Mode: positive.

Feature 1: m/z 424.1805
1) 209.081[100] <C11H13O4+>
2) 177.055[24] <C10H9O3+>
3) 195.065[18] <C10H11O4+>
4) 149.060[8] <C9H9O2+>
5) 191.070[3]
6) 294.119[2]
7) 135.044[2]
8) 121.065[1]
9) 149.074[1]
10) 227.091[1]
Best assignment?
C17H30NO11+; most likely C17H26O11 as [M+NH4]+. No structure assigned. Likely class: Prenol lipids. Retention 177 s.
Candidates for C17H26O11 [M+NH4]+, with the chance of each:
  Ipolamiide, COC(=O)C1=COC(OC2OC(CO)C(O)C(O)C2O)C2C(C)(O)CCC12O 0.29
  5,9-epi-penstemoside, COC(=O)C1=COC(OC2OC(CO)C(O)C(O)C2O)C2C(C)CC(O)C12O 0.06
  Shanzhiside methyl ester, COC(=O)C1=COC(OC2OC(CO)C(O)C(O)C2O)C2C1C(O)CC2(C)O 0.06
  not listed 0.59

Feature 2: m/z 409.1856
1) 201.127[100] <C14H17O+>
2) 229.122[71] <C15H17O2+ loss of C6H12O6>
3) 247.133[42] <C15H19O3+ loss of C6H10O5>
4) 85.029[14] <C4H5O2+>
5) 409.187[14] <precursor>
6) 231.138[12] <C15H19O2+ loss of C6H10O6>
7) 249.148[11] <C15H21O3+ loss of C6H8O5>
8) 213.127[8] <C15H17O+ loss of C6H12O7>
9) 248.091[7]
10) 173.132[7] <C13H17+>
11) 219.138[6] <C14H19O2+ loss of C7H10O6>
12) 173.096[6] <C12H13O+>
13) 186.104[6]
14) 214.099[6]
15) 97.029[5] <C5H5O2+>
16) 211.112[5] <C15H15O+ loss of C6H14O7>
17) 199.112[5] <C14H15O+>
18) 191.107[4] <C12H15O2+>
19) 203.144[3]
20) 215.143[3]
21) 127.039[3]
22) 183.116[3]
23) 187.112[2]
24) 233.153[2]
25) 145.050[2]
26) 159.081[2]
27) 191.143[2]
28) 172.089[2]
29) 143.086[2]
30) 217.122[2]
31) 159.117[2]
32) 175.112[2]
33) 171.117[2]
34) 157.101[2]
35) 119.086[1]
36) 198.104[1]
Best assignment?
Composition C21H29O8+; not identified further. Retention 179 s.

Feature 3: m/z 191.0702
1) 159.044[100] <C10H7O2+ loss of CH4O>
2) 191.070[82] <precursor>
3) 131.049[18] <C9H7O+ loss of C2H4O2>
4) 119.086[8] <C9H11+ loss of C2O3>
5) 103.055[5] <C8H7+ loss of C3H4O3>
6) 79.055[5]
7) 95.050[5]
8) 107.049[4]
9) 132.057[3]
10) 135.044[3] <C8H7O2+ loss of C3H4O>
11) 91.055[3]
12) 149.060[3] <C9H9O2+ loss of C2H2O>
13) 135.081[2] <C9H11O+ loss of C2O2>
14) 77.039[2]
15) 163.039[2] <C9H7O3+ loss of C2H4>
16) 163.075[1] <C10H11O2+ loss of CO>
17) 117.070[1] <C9H9+ loss of C2H2O3>
Annotation?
Level 3: related to the [M+H-H2O]+ ion of IsoFerulic acid, COc1ccc(C=CC(=O)O)cc1O, with +CH2 (+14.0157 Da). That gives C11H11O3+. The link is tentative. Retention 180 s.

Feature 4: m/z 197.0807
1) 151.075[100] <C9H11O2+ loss of CH2O2>
2) 125.060[97] <C7H9O2+ loss of C3H4O2>
3) 107.049[80] <C7H7O+ loss of C3H6O3>
4) 197.081[62] <precursor>
5) 105.070[42] <C8H9+ loss of C2H4O4>
6) 79.055[38] <C6H7+ loss of C4H6O4>
7) 133.065[34] <C9H9O+ loss of CH2O2 + H2O>
8) 81.070[27] <C6H9+ loss of C4H4O4>
9) 179.070[27] <C10H11O3+ loss of H2O>
10) 97.065[13] <C6H9O+ loss of C4H4O3>
11) 137.060[9] <C8H9O2+ loss of C2H4O2>
12) 151.040[7] <C8H7O3+ loss of C2H6O>
13) 121.065[5] <C8H9O+ loss of C2H4O3>
14) 165.055[5] <C9H9O3+ loss of CH4O>
15) 109.065[5] <C7H9O+ loss of C3H4O3>
16) 107.086[4] <C8H11+ loss of C2H2O4>
17) 95.050[4] <C6H7O+ loss of C4H6O3>
18) 91.055[3]
19) 119.049[3]
20) 149.060[3]
21) 123.081[2]
22) 123.044[2]
23) 77.039[2]
24) 95.086[2]
25) 147.044[2]
26) 119.086[1]
27) 179.106[1]
Best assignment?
Composition C10H13O4+; not identified further. Retention 180 s.

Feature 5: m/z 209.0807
1) 177.055[100] <C10H9O3+ loss of CH4O>
2) 149.060[93] <C9H9O2+ loss of C2H4O2>
3) 195.065[37] <C10H11O4+ loss of CH2>
4) 121.065[22] <C8H9O+ loss of C3H4O3>
5) 209.081[21] <precursor>
6) 191.070[18] <C11H11O3+ loss of H2O>
7) 131.049[16] <C9H7O+ loss of C2H6O3>
8) 135.044[14] <C8H7O2+ loss of C3H6O2>
9) 159.044[12] <C10H7O2+ loss of CH6O2>
10) 93.070[11] <C7H9+ loss of C4H4O4>
11) 107.049[5] <C7H7O+ loss of C4H6O3>
12) 84.960[4]
13) 91.055[4] <C7H7+ loss of C4H6O4>
14) 134.036[4]
15) 133.065[3]
16) 105.070[3]
17) 148.052[3]
18) 103.054[2]
19) 195.029[2]
20) 95.050[2]
21) 139.039[1]
22) 79.055[1]
What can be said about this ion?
Composition C11H13O4+; not identified further. Retention 180 s.

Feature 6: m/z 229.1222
1) 199.112[100] <C14H15O+ loss of CH2O>
2) 229.122[41] <precursor>
3) 201.127[17] <C14H17O+ loss of CO>
4) 211.112[14] <C15H15O+ loss of H2O>
5) 184.088[8]
6) 156.093[7]
7) 186.104[7]
8) 171.117[6] <C13H15+ loss of C2H2O2>
9) 196.088[6]
10) 214.098[5]
11) 183.117[5] <C14H15+ loss of CH2O2>
12) 173.132[4] <C13H17+ loss of C2O2>
13) 181.101[3]
14) 143.086[3]
15) 173.097[2]
16) 171.081[2]
17) 107.086[2]
18) 185.096[2]
19) 155.086[2]
20) 105.070[2]
21) 131.086[2]
22) 97.029[2]
23) 187.112[2]
24) 158.997[2]
25) 168.094[2]
26) 158.109[2]
27) 145.101[1]
28) 159.117[1]
29) 193.101[1]
30) 208.049[1]
31) 159.080[1]
32) 172.088[1]
33) 81.070[1]
34) 157.101[1]
35) 165.070[1]
36) 98.976[1]
Which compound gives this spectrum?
Composition C15H17O2+; not identified further. May be an in-source fragment. Retention 181 s.

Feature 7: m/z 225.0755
1) 193.050[100] <C10H9O4+ loss of CH4O>
2) 225.076[63] <precursor>
3) 207.065[51] <C11H11O4+ loss of H2O>
4) 165.055[40] <C9H9O3+ loss of C2H4O2>
5) 175.039[26] <C10H7O3+ loss of CH6O2>
6) 147.044[20] <C9H7O2+ loss of C2H6O3>
7) 151.039[14] <C8H7O3+ loss of C3H6O2>
8) 123.044[11] <C7H7O2+ loss of C4H6O3>
9) 137.060[10] <C8H9O2+ loss of C3H4O3>
10) 211.060[9] <C10H11O5+ loss of CH2>
11) 119.049[9] <C8H7O+ loss of C3H6O4>
12) 109.065[8] <C7H9O+ loss of C4H4O4>
13) 91.055[7] <C7H7+ loss of C4H6O5>
14) 192.042[3]
15) 95.086[3]
16) 121.065[3]
17) 149.060[3]
18) 95.050[3]
19) 81.070[3]
20) 150.031[3]
21) 93.071[3]
22) 179.070[2]
23) 79.055[2]
24) 123.080[2]
25) 133.029[1]
26) 105.034[1]
27) 103.054[1]
28) 155.034[1]
Which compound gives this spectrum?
Composition C11H13O5+; not identified further. Retention 181 s.

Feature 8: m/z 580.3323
1) 85.029[100] <C4H5O2+>
2) 175.148[76] <C13H19+>
3) 193.159[66] <C13H21O+>
4) 173.132[54] <C13H17+>
5) 129.055[52] <C6H9O3+>
6) 177.164[24] <C13H21+>
7) 119.086[16] <C9H11+>
8) 147.065[15] <C6H11O4+>
9) 303.195[14] <C19H27O3+>
10) 259.169[11] <C17H23O2+>
11) 83.050[9] <C5H7O+>
12) 111.044[7] <C6H7O2+>
13) 219.174[7] <C15H23O+>
14) 127.039[7] <C6H7O3+>
15) 97.029[6] <C5H5O2+>
16) 81.070[6] <C6H9+>
17) 95.086[6] <C7H11+>
18) 107.086[6] <C8H11+>
19) 75.045[6] <C3H7O2+>
20) 321.206[6]
21) 159.117[6] <C12H15+>
22) 201.164[6] <C15H21+>
23) 205.159[5] <C14H21O+>
24) 133.101[5] <C10H13+>
25) 195.065[5] <C10H11O4+>
26) 164.092[5] <C6H14NO4+>
27) 105.070[5] <C8H9+>
28) 147.117[4]
29) 337.201[3]
30) 121.101[3]
31) 145.049[3]
32) 285.184[3]
33) 241.159[3]
34) 191.143[3]
35) 339.217[3]
36) 309.206[3]
What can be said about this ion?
C27H50NO12+; most likely C27H46O12 as [M+NH4]+. No structure assigned. Retention 181 s.

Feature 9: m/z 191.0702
1) 159.044[100] <C10H7O2+ loss of CH4O>
2) 191.070[83] <precursor>
3) 131.049[18] <C9H7O+ loss of C2H4O2>
4) 119.086[7] <C9H11+ loss of C2O3>
5) 103.055[5] <C8H7+ loss of C3H4O3>
6) 95.050[4] <C6H7O+ loss of C5H4O2>
7) 79.055[4] <C6H7+ loss of C5H4O3>
8) 91.055[3] <C7H7+ loss of C4H4O3>
9) 132.057[3]
10) 135.081[3] <C9H11O+ loss of C2O2>
11) 149.060[2] <C9H9O2+ loss of C2H2O>
12) 77.039[2] <C6H5+ loss of C5H6O3>
13) 163.075[2] <C10H11O2+ loss of CO>
14) 117.070[1] <C9H9+ loss of C2H2O3>
15) 107.050[1] <C7H7O+ loss of C4H4O2>
Identity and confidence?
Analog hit: Sinapyl alcohol | COc1cc(C=CCO)cc(OC)c1O | [M+H-H2O]+ | delta -2.0157 | -H2. That gives C11H11O3+. The formula is firmer than the structure. Retention 186 s.

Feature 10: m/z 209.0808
1) 149.060[100] <C9H9O2+ loss of C2H4O2>
2) 177.055[94] <C10H9O3+ loss of CH4O>
3) 195.065[24] <C10H11O4+ loss of CH2>
4) 191.070[21] <C11H11O3+ loss of H2O>
5) 121.065[20] <C8H9O+ loss of C3H4O3>
6) 93.070[13] <C7H9+ loss of C4H4O4>
7) 209.081[13] <precursor>
8) 159.044[12] <C10H7O2+ loss of CH6O2>
9) 131.049[10] <C9H7O+ loss of C2H6O3>
10) 135.044[8] <C8H7O2+ loss of C3H6O2>
11) 84.960[6]
12) 91.055[5] <C7H7+ loss of C4H6O4>
13) 105.070[3]
14) 107.049[3]
15) 133.065[3]
16) 134.036[2]
17) 95.050[2]
18) 131.086[2]
19) 103.054[2]
20) 165.055[2]
21) 148.052[2]
22) 163.075[1]
23) 79.055[1]
Which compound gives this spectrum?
Composition C11H13O4+; not identified further. Retention 186 s.

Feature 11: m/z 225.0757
1) 211.060[100] <C10H11O5+ loss of CH2>
2) 193.050[89] <C10H9O4+ loss of CH4O>
3) 175.039[74] <C10H7O3+ loss of CH6O2>
4) 165.055[41] <C9H9O3+ loss of C2H4O2>
5) 147.044[27] <C9H7O2+ loss of C2H6O3>
6) 225.076[20] <precursor>
7) 207.065[14] <C11H11O4+ loss of H2O>
8) 137.060[11] <C8H9O2+ loss of C3H4O3>
9) 109.065[8] <C7H9O+ loss of C4H4O4>
10) 119.049[8] <C8H7O+ loss of C3H6O4>
11) 91.055[7] <C7H7+ loss of C4H6O5>
12) 123.044[5] <C7H7O2+ loss of C4H6O3>
13) 81.070[4] <C6H9+ loss of C5H4O5>
14) 151.039[4]
15) 121.065[4]
16) 179.070[3]
17) 149.060[3]
18) 79.055[2]
19) 139.076[2]
20) 93.071[2]
21) 131.049[1]
22) 95.050[1]
23) 183.065[1]
24) 150.031[1]
25) 192.042[1]
Best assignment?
Composition C11H13O5+; not identified further. Retention 187 s.

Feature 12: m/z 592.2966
1) 175.148[100] <C13H19+>
2) 173.132[46] <C13H17+>
3) 177.164[42] <C13H21+>
4) 119.086[29] <C9H11+>
5) 85.029[25] <C4H5O2+>
6) 233.153[24] <C15H21O2+>
7) 193.159[23] <C13H21O+>
8) 203.143[20] <C14H19O+>
9) 97.029[18] <C5H5O2+>
10) 171.117[13] <C13H15+>
11) 249.148[13] <C15H21O3+>
12) 215.143[11] <C15H19O+>
13) 159.116[10] <C12H15+>
14) 95.086[9] <C7H11+>
15) 105.070[8] <C8H9+>
16) 185.133[8] <C14H17+>
17) 353.197[8] <C19H29O6+>
18) 161.045[8] <C6H9O5+>
19) 81.070[7] <C6H9+>
20) 217.159[7] <C15H21O+>
21) 133.102[7] <C10H13+>
22) 231.138[7] <C15H19O2+>
23) 107.086[6] <C8H11+>
24) 199.148[6] <C15H19+>
25) 221.154[6] <C14H21O2+>
26) 197.133[6] <C15H17+>
27) 251.164[6] <C15H23O3+>
28) 201.164[6] <C15H21+>
29) 157.101[5] <C12H13+>
30) 145.101[5] <C11H13+>
31) 131.086[5] <C10H11+>
32) 234.157[4]
33) 317.173[4]
34) 121.101[4] <C9H13+>
35) 127.039[4] <C6H7O3+>
36) 143.034[4]
What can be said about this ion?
Tentative composition C27H46NO13+. Retention 188 s.

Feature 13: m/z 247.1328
1) 211.112[100] <C15H15O+ loss of 2 H2O>
2) 186.104[28] <C13H14O+•>
3) 199.112[17] <C14H15O+ loss of CH4O2>
4) 196.088[15] <C14H12O+•>
5) 229.122[13] <C15H17O2+ loss of H2O>
6) 185.096[12] <C13H13O+ loss of C2H6O2>
7) 201.127[10] <C14H17O+ loss of CH2O2>
8) 187.112[8] <C13H15O+ loss of C2H4O2>
9) 247.133[7] <precursor>
10) 183.117[7] <C14H15+ loss of CH2O2 + H2O>
11) 217.122[7] <C14H17O2+ loss of CH2O>
12) 193.101[6] <C15H13+ loss of 3 H2O>
13) 173.132[5] <C13H17+ loss of C2H2O3>
14) 157.101[5] <C12H13+ loss of C3H6O3>
15) 189.127[4] <C13H17O+ loss of C2H2O2>
16) 159.117[4]
17) 171.117[2]
18) 168.093[2]
19) 184.088[2]
20) 131.086[2]
21) 173.096[2]
22) 155.085[2]
23) 219.138[2]
24) 181.065[2]
25) 171.080[2]
26) 143.085[2]
27) 172.088[2]
28) 142.078[2]
29) 181.101[1]
30) 156.093[1]
31) 214.099[1]
32) 174.104[1]
33) 167.085[1]
34) 159.080[1]
35) 158.109[1]
36) 145.101[1]
What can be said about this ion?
Composition C15H19O3+; not identified further. Retention 188 s.

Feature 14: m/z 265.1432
1) 265.143[100] <precursor>
2) 247.133[80] <C15H19O3+ loss of H2O>
3) 201.127[27] <C14H17O+ loss of CH2O2 + H2O>
4) 219.138[22] <C14H19O2+ loss of CH2O2>
5) 229.122[15] <C15H17O2+ loss of 2 H2O>
6) 83.050[6] <C5H7O+ loss of C10H14O3>
7) 186.104[5]
8) 173.096[5] <C12H13O+ loss of C3H8O3>
9) 173.133[5] <C13H17+ loss of C2H4O4>
10) 214.099[3]
11) 211.112[3] <C15H15O+ loss of 3 H2O>
12) 205.086[3] <C12H13O3+ loss of C3H8O>
13) 175.112[3] <C12H15O+ loss of C3H6O3>
14) 207.102[3]
15) 191.106[2]
16) 159.117[2]
17) 203.143[2]
18) 172.088[2]
19) 187.112[2]
20) 161.096[2]
21) 131.086[2]
22) 177.091[2]
23) 159.081[2]
24) 205.122[2]
25) 203.107[2]
26) 145.101[2]
27) 204.115[2]
28) 183.117[2]
29) 173.060[2]
30) 189.127[2]
31) 217.123[2]
32) 199.112[1]
33) 177.128[1]
34) 189.091[1]
35) 119.086[1]
36) 143.085[1]
Best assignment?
Composition C15H21O4+; not identified further. Retention 189 s.

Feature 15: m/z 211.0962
1) 105.070[100] <C8H9+ loss of C3H6O4>
2) 165.091[81] <C10H13O2+ loss of CH2O2>
3) 125.060[60] <C7H9O2+ loss of C4H6O2>
4) 133.065[44] <C9H9O+ loss of C2H6O3>
5) 79.055[26] <C6H7+ loss of C5H8O4>
6) 151.075[25] <C9H11O2+ loss of C2H4O2>
7) 211.096[20] <precursor>
8) 81.070[20]
9) 107.049[18] <C7H7O+ loss of C4H8O3>
10) 193.086[14] <C11H13O3+ loss of H2O>
11) 97.065[9]
12) 139.075[5] <C8H11O2+ loss of C3H4O2>
13) 179.070[4]
14) 197.081[3]
15) 132.057[2]
16) 107.086[2] <C8H11+ loss of C3H4O4>
17) 95.050[2] <C6H7O+ loss of C5H8O3>
18) 103.054[1] <C8H7+ loss of C3H8O4>
19) 77.039[1]
20) 123.081[1] <C8H11O+ loss of C3H4O3>
Which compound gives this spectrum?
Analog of 1-acetyl-2,4-dimethoxybenzene (COc1ccc(C(C)=O)c(OC)c1); mass difference +30.0106, +CH2O. So [M+H]+ of C11H14O4. The formula is firmer than the structure. Retention 190 s.

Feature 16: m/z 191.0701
1) 159.044[100] <C10H7O2+ loss of CH4O>
2) 191.070[81] <precursor>
3) 131.049[19] <C9H7O+ loss of C2H4O2>
4) 119.086[8] <C9H11+ loss of C2O3>
5) 103.055[6] <C8H7+ loss of C3H4O3>
6) 95.050[4] <C6H7O+ loss of C5H4O2>
7) 132.057[3]
8) 79.055[3] <C6H7+ loss of C5H4O3>
9) 91.055[3] <C7H7+ loss of C4H4O3>
10) 135.081[3] <C9H11O+ loss of C2O2>
11) 149.060[3] <C9H9O2+ loss of C2H2O>
12) 163.075[2] <C10H11O2+ loss of CO>
13) 77.039[2] <C6H5+ loss of C5H6O3>
14) 117.070[1] <C9H9+ loss of C2H2O3>
What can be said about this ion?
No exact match. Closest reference: Sinapyl alcohol, COc1cc(C=CCO)cc(OC)c1O ([M+H-H2O]+ 193.0859), shifted by -2.0157 (-H2). That gives C11H11O3+. The formula is firmer than the structure. Retention 191 s.

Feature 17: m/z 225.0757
1) 193.049[100] <C10H9O4+ loss of CH4O>
2) 175.039[34] <C10H7O3+ loss of CH6O2>
3) 147.044[27] <C9H7O2+ loss of C2H6O3>
4) 165.055[19] <C9H9O3+ loss of C2H4O2>
5) 211.060[14] <C10H11O5+ loss of CH2>
6) 207.065[8] <C11H11O4+ loss of H2O>
7) 91.055[4]
8) 119.049[4]
9) 225.076[4] <precursor>
10) 149.060[3]
11) 137.060[3]
12) 163.075[2]
13) 109.065[2]
14) 121.065[2]
15) 93.070[1]
What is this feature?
C11H13O5+; most likely C11H12O5 as [M+H]+. No structure assigned. Retention 193 s.
Candidates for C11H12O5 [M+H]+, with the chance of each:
  COC1OC(=O)c2c(O)c(C)c(O)c(C)c21 (in silico) 0.07
  COC(=O)C1=COC2OCC34OC3CC1C24 0.06
  COC(=O)c1c(C)cc(=O)c(O)c(O)c1C 0.04
  not listed 0.83

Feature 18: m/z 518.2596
1) 217.159[100] <C15H21O+>
2) 199.148[60] <C15H19+>
3) 235.169[51] <C15H23O2+>
4) 173.132[47] <C13H17+>
5) 85.029[38] <C4H5O2+>
6) 127.039[35] <C6H7O3+>
7) 189.164[34] <C14H21+>
8) 175.148[33] <C13H19+>
9) 159.117[31] <C12H15+>
10) 157.102[30] <C12H13+>
11) 133.101[29] <C10H13+>
12) 145.101[27] <C11H13+>
13) 119.086[26] <C9H11+>
14) 105.019[25] <C3H5O4+>
15) 143.085[22] <C11H11+>
16) 97.029[21] <C5H5O2+>
17) 95.086[17] <C7H11+>
18) 105.070[16] <C8H9+>
19) 145.050[16] <C6H9O4+>
20) 147.117[16] <C11H15+>
21) 171.117[15] <C13H15+>
22) 93.070[15] <C7H9+>
23) 107.086[14] <C8H11+>
24) 231.050[14] <C9H11O7+>
25) 161.096[13] <C11H13O+>
26) 81.071[12] <C6H9+>
27) 201.164[12] <C15H21+>
28) 109.029[12] <C6H5O2+>
29) 121.102[12] <C9H13+>
30) 161.133[12] <C12H17+>
31) 179.070[12] <C10H11O3+>
32) 87.008[11] <C3H3O3+>
33) 131.086[11] <C10H11+>
34) 177.164[10] <C13H21+>
35) 187.149[10] <C14H19+>
36) 175.112[10] <C12H15O+>
Which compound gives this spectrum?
C24H40NO11+; most likely C24H36O11 as [M+NH4]+. No structure assigned. Retention 195 s.

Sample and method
Sample origin: Stachytarpheta cayennensis
Mass spectrometer: Q Exactive
Method: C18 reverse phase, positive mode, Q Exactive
Material: plant
Extract: methanol-water (4:1)
Latitude and longitude as deposited: 21.63 N, 158.04 W
Study: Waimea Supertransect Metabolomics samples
